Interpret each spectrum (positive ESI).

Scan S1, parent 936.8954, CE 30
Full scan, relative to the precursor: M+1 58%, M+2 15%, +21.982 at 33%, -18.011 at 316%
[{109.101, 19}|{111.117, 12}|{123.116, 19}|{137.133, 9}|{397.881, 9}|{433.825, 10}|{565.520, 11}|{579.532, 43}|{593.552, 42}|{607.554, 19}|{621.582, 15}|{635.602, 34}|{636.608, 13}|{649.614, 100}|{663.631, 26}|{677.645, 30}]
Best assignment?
Lipid: TG 56:0 (C59H114O6, [M+NH4]+). RT = 1310 s.
Fragment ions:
  109.101 = C8H13+
  111.117 = C8H15+
  123.116 = C9H15+
  137.133 = C10H17+
  621.582 = C40H77O4+
  677.645 = C44H85O4+

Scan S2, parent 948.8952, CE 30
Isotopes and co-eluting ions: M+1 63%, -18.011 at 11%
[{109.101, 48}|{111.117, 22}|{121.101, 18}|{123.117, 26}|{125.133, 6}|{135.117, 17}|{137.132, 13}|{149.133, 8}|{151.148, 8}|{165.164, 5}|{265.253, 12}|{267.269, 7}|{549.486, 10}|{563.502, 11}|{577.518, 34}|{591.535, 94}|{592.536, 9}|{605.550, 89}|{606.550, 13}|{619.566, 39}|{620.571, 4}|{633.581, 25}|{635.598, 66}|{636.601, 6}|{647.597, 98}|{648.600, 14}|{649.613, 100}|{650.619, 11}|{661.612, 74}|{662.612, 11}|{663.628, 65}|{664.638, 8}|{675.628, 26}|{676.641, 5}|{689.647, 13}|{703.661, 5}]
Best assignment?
Lipid: TG 57:1 (C60H114O6, [M+NH4]+). RT = 1307 s.
Fragment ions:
  109.101 = C8H13+
  111.117 = C8H15+
  121.101 = C9H13+
  123.117 = C9H15+
  125.133 = C9H17+
  135.117 = C10H15+
  137.132 = C10H17+
  149.133 = C11H17+
  151.148 = C11H19+
  165.164 = C12H21+
  265.253 = C18H33O+
  267.269 = C18H35O+
  549.486 = C35H65O4+
  563.502 = C36H67O4+
  577.518 = C37H69O4+
  591.535 = C38H71O4+
  605.550 = C39H73O4+
  619.566 = C40H75O4+
  633.581 = C41H77O4+
  635.598 = C41H79O4+
  647.597 = C42H79O4+
  649.613 = C42H81O4+
  661.612 = C43H81O4+
  663.628 = C43H83O4+
  675.628 = C44H83O4+

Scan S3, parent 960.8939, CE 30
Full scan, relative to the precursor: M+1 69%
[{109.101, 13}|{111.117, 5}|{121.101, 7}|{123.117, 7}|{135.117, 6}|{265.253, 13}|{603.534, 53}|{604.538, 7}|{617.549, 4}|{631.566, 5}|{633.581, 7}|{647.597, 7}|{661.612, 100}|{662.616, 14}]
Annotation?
triacylglycerol; TG 58:2; C61H114O6; [M+NH4]+. Only the total of carbons and double bonds is known. RT = 1298 s.
Fragment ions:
  109.101 = C8H13+
  111.117 = C8H15+
  121.101 = C9H13+
  123.117 = C9H15+
  135.117 = C10H15+
  265.253 = C18H33O+
  603.534 = C39H71O4+
  617.549 = C40H73O4+
  631.566 = C41H75O4+
  633.581 = C41H77O4+
  647.597 = C42H79O4+
  661.612 = C43H81O4+

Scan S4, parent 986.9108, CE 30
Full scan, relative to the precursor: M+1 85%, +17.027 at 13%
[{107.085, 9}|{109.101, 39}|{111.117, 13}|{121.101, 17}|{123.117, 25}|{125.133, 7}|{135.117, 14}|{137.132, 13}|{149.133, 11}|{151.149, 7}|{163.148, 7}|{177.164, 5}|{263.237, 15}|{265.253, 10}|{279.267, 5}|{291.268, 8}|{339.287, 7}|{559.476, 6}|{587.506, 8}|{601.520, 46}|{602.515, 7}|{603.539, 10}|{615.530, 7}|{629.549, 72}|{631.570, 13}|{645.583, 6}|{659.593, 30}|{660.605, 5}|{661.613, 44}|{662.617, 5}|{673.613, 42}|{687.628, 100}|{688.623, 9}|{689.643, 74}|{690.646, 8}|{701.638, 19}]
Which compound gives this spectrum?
Level 3: TG 60:3 | C63H116O6 | [M+NH4]+. RT = 1299 s.
Fragment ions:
  107.085 = C8H11+
  109.101 = C8H13+
  111.117 = C8H15+
  121.101 = C9H13+
  123.117 = C9H15+
  125.133 = C9H17+
  135.117 = C10H15+
  137.132 = C10H17+
  149.133 = C11H17+
  163.148 = C12H19+
  177.164 = C13H21+
  263.237 = C18H31O+
  265.253 = C18H33O+
  279.267 = C19H35O+
  291.268 = C20H35O+
  602.515 = C38H68NO4+
  629.549 = C41H73O4+
  661.613 = C43H81O4+
  673.613 = C44H81O4+
  687.628 = C45H83O4+
  688.623 = C44H82NO4+
  689.643 = C45H85O4+

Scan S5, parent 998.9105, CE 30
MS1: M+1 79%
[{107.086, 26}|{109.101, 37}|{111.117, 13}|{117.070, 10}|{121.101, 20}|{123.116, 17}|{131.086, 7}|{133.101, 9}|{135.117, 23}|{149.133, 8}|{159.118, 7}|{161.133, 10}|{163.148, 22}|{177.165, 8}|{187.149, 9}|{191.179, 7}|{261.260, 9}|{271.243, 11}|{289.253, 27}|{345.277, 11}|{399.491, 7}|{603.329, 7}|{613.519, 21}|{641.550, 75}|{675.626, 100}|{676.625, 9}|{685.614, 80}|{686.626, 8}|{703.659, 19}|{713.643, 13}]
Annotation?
triacylglycerol; TG 61:4; C64H116O6; [M+NH4]+. RT = 1298 s.
Fragment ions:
  107.086 = C8H11+
  109.101 = C8H13+
  111.117 = C8H15+
  117.070 = C9H9+
  121.101 = C9H13+
  123.116 = C9H15+
  131.086 = C10H11+
  133.101 = C10H13+
  135.117 = C10H15+
  149.133 = C11H17+
  161.133 = C12H17+
  163.148 = C12H19+
  191.179 = C14H23+
  289.253 = C20H33O+
  613.519 = C40H69O4+
  641.550 = C42H73O4+
  675.626 = C44H83O4+
  686.626 = C41H84NO6+
  703.659 = C46H87O4+
  713.643 = C47H85O4+

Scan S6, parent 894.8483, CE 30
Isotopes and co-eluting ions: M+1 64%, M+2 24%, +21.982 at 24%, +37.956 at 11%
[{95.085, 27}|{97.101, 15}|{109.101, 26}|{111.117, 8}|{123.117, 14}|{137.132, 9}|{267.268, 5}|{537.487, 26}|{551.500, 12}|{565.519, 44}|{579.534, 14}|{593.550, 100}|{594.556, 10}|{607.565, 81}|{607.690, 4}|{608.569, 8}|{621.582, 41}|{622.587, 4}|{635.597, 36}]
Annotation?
Lipid: TG 53:0 (C56H108O6, [M+NH4]+). RT = 1295 s.
Fragment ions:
  95.085 = C7H11+
  97.101 = C7H13+
  109.101 = C8H13+
  111.117 = C8H15+
  123.117 = C9H15+
  137.132 = C10H17+
  267.268 = C18H35O+
  537.487 = C34H65O4+
  565.519 = C36H69O4+
  579.534 = C37H71O4+
  593.550 = C38H73O4+
  607.565 = C39H75O4+
  621.582 = C40H77O4+
  635.597 = C41H79O4+

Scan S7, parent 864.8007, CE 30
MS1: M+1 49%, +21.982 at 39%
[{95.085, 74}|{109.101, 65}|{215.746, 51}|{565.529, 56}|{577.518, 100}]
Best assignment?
Ion formula probably C54H106NO6+. RT = 1305 s.
Fragment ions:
  95.085 = C7H11+
  109.101 = C8H13+
  577.518 = C37H69O4+

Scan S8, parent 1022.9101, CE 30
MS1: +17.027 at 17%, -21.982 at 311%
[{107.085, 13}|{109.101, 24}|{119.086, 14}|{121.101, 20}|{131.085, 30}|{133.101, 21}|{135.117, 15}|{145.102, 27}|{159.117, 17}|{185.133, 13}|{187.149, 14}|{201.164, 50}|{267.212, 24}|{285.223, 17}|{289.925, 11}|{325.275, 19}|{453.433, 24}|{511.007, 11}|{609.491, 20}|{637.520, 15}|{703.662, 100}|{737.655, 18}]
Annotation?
Composition C66H120NO6+; not identified further. Likely class: Glycerolipids. Estimated probability 0.96. RT = 1296 s.
Fragment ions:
  107.085 = C8H11+
  109.101 = C8H13+
  119.086 = C9H11+
  121.101 = C9H13+
  131.085 = C10H11+
  133.101 = C10H13+
  135.117 = C10H15+
  159.117 = C12H15+
  201.164 = C15H21+
  325.275 = C23H35N+•
  453.433 = C32H55N+•
  703.662 = C49H85NO+•

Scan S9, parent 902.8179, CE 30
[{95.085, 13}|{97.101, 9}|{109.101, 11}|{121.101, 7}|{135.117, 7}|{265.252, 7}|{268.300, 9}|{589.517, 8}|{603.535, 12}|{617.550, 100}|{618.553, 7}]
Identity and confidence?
Ion formula probably C57H108NO6+. RT = 1300 s.
Fragment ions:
  95.085 = C7H11+
  97.101 = C7H13+
  109.101 = C8H13+
  121.101 = C9H13+
  135.117 = C10H15+
  265.252 = C18H33O+
  268.300 = C18H38N+
  589.517 = C38H69O4+
  603.535 = C39H71O4+
  617.550 = C40H73O4+

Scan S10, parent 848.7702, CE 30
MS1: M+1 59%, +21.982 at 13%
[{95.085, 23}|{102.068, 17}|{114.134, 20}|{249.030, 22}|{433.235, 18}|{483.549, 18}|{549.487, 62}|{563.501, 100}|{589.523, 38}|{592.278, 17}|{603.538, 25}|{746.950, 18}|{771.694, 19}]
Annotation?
Ion C53H102NO6+, likely [M+NH4]+ of C53H98O6; structure open. Estimated probability 1.00. RT = 1311 s.
Fragment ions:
  95.085 = C7H11+
  549.487 = C35H65O4+
  563.501 = C36H67O4+

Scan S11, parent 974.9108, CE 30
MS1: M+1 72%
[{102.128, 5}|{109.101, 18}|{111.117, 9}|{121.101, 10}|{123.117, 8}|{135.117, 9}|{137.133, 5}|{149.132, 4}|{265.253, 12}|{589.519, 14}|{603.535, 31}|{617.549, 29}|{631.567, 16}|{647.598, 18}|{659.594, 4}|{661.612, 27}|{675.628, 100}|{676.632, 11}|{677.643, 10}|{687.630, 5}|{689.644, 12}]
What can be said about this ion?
Lipid: TG 59:2 (C62H116O6, [M+NH4]+). RT = 1302 s.
Fragment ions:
  102.128 = C6H16N+
  109.101 = C8H13+
  111.117 = C8H15+
  121.101 = C9H13+
  123.117 = C9H15+
  135.117 = C10H15+
  137.133 = C10H17+
  149.132 = C11H17+
  265.253 = C18H33O+
  589.519 = C38H69O4+
  603.535 = C39H71O4+
  617.549 = C40H73O4+
  631.567 = C41H75O4+
  661.612 = C43H81O4+
  675.628 = C44H83O4+
  677.643 = C44H85O4+
  689.644 = C45H85O4+

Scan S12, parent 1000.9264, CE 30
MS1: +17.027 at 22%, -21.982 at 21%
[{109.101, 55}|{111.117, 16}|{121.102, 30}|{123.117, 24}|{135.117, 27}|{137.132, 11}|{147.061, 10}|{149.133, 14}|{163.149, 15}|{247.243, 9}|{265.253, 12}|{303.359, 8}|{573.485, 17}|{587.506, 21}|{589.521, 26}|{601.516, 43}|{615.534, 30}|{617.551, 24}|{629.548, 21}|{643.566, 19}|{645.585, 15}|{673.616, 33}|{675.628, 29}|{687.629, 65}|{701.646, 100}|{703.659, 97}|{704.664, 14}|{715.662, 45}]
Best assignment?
Level 3: TG 61:3 | C64H118O6 | [M+NH4]+. RT = 1304 s.
Fragment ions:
  109.101 = C8H13+
  111.117 = C8H15+
  121.102 = C9H13+
  123.117 = C9H15+
  135.117 = C10H15+
  137.132 = C10H17+
  149.133 = C11H17+
  163.149 = C12H19+
  601.516 = C39H69O4+
  615.534 = C40H71O4+
  617.551 = C40H73O4+
  629.548 = C41H73O4+
  643.566 = C42H75O4+
  675.628 = C44H83O4+
  687.629 = C45H83O4+
  703.659 = C46H87O4+

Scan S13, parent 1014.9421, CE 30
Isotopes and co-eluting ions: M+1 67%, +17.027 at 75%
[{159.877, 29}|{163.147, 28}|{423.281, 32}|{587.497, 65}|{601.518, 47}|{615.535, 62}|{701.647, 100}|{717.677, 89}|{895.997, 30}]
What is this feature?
Lipid: TG 62:3 (C65H120O6, [M+NH4]+). RT = 1315 s.
Fragment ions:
  163.147 = C12H19+
  601.518 = C39H69O4+
  615.535 = C40H71O4+

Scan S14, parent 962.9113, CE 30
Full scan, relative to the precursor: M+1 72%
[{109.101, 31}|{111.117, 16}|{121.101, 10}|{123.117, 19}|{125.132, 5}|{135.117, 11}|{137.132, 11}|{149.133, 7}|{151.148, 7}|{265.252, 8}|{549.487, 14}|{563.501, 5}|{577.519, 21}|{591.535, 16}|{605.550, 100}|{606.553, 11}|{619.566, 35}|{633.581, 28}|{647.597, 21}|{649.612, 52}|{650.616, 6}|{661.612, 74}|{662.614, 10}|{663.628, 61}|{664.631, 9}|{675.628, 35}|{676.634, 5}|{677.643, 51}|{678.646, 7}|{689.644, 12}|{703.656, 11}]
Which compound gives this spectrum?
triacylglycerol; TG 58:1; C61H116O6; [M+NH4]+. RT = 1313 s.
Fragment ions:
  109.101 = C8H13+
  111.117 = C8H15+
  121.101 = C9H13+
  123.117 = C9H15+
  125.132 = C9H17+
  135.117 = C10H15+
  137.132 = C10H17+
  149.133 = C11H17+
  151.148 = C11H19+
  265.252 = C18H33O+
  549.487 = C35H65O4+
  563.501 = C36H67O4+
  577.519 = C37H69O4+
  591.535 = C38H71O4+
  605.550 = C39H73O4+
  619.566 = C40H75O4+
  633.581 = C41H77O4+
  647.597 = C42H79O4+
  649.612 = C42H81O4+
  661.612 = C43H81O4+
  663.628 = C43H83O4+
  675.628 = C44H83O4+
  677.643 = C44H85O4+
  689.644 = C45H85O4+

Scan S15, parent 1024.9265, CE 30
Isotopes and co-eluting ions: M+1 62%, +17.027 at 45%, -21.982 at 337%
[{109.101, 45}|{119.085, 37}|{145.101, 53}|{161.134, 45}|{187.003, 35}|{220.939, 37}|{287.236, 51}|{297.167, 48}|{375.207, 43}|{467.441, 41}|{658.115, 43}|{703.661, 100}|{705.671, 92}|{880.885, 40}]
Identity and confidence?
Composition C66H122NO6+; not identified further. Likely class: Glycerolipids. Estimated probability 1.00. RT = 1303 s.
Fragment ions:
  109.101 = C8H13+
  119.085 = C9H11+
  145.101 = C11H13+
  287.236 = C20H31O+
  703.661 = C49H85NO+•
  880.885 = C60H114NO2+

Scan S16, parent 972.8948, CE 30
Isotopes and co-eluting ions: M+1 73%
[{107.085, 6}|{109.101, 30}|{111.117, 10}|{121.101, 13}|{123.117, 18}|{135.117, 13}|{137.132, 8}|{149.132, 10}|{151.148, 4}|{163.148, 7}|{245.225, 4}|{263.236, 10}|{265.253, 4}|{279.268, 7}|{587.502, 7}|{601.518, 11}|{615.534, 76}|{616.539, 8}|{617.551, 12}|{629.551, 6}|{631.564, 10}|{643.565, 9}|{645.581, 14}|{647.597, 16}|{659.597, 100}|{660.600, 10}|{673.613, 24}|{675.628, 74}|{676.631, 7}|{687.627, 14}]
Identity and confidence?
[M+NH4]+ of TG 59:3, C62H114O6 (rule-based lipid annotation). RT = 1296 s.
Fragment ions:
  107.085 = C8H11+
  109.101 = C8H13+
  111.117 = C8H15+
  121.101 = C9H13+
  123.117 = C9H15+
  135.117 = C10H15+
  137.132 = C10H17+
  149.132 = C11H17+
  151.148 = C11H19+
  163.148 = C12H19+
  245.225 = C18H29+
  263.236 = C18H31O+
  265.253 = C18H33O+
  279.268 = C19H35O+
  587.502 = C38H67O4+
  601.518 = C39H69O4+
  615.534 = C40H71O4+
  631.564 = C41H75O4+
  643.565 = C42H75O4+
  645.581 = C42H77O4+
  647.597 = C42H79O4+
  659.597 = C43H79O4+
  673.613 = C44H81O4+
  675.628 = C44H83O4+
  687.627 = C45H83O4+

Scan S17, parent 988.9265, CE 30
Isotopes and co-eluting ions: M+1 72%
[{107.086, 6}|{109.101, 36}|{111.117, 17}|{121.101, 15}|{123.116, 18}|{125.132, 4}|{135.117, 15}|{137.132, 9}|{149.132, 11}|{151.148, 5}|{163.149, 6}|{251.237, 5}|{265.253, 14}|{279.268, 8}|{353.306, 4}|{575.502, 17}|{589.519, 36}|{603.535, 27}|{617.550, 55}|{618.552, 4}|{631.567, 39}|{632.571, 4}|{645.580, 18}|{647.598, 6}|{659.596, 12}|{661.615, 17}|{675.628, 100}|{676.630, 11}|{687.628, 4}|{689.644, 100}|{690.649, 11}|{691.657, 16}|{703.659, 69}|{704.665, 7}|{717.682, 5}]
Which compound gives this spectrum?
Level 3: TG 60:2 | C63H118O6 | [M+NH4]+. RT = 1312 s.
Fragment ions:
  107.086 = C8H11+
  109.101 = C8H13+
  111.117 = C8H15+
  121.101 = C9H13+
  123.116 = C9H15+
  125.132 = C9H17+
  135.117 = C10H15+
  137.132 = C10H17+
  149.132 = C11H17+
  151.148 = C11H19+
  163.149 = C12H19+
  251.237 = C17H31O+
  265.253 = C18H33O+
  279.268 = C19H35O+
  575.502 = C37H67O4+
  589.519 = C38H69O4+
  617.550 = C40H73O4+
  631.567 = C41H75O4+
  645.580 = C42H77O4+
  659.596 = C43H79O4+
  675.628 = C44H83O4+
  687.628 = C45H83O4+
  689.644 = C45H85O4+
  691.657 = C45H87O4+
  703.659 = C46H87O4+

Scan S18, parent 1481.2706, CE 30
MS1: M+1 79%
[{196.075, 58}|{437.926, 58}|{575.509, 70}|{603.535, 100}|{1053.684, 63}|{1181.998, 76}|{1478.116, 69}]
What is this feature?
Not annotated. RT = 1305 s

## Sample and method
Organism: Caenorhabditis elegans
Acquired on: Thermo Orbitrap ID-X Tribrid
Study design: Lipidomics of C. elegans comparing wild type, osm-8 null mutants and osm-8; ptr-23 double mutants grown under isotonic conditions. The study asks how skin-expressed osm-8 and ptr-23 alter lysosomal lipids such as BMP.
Method: positive mode lipidomics, C18
Material: whole worms (day 1 adults)
Time: day 1 adult
Genotype: wild type
Medium: NGM plates with OP50, 51 mM NaCl
Data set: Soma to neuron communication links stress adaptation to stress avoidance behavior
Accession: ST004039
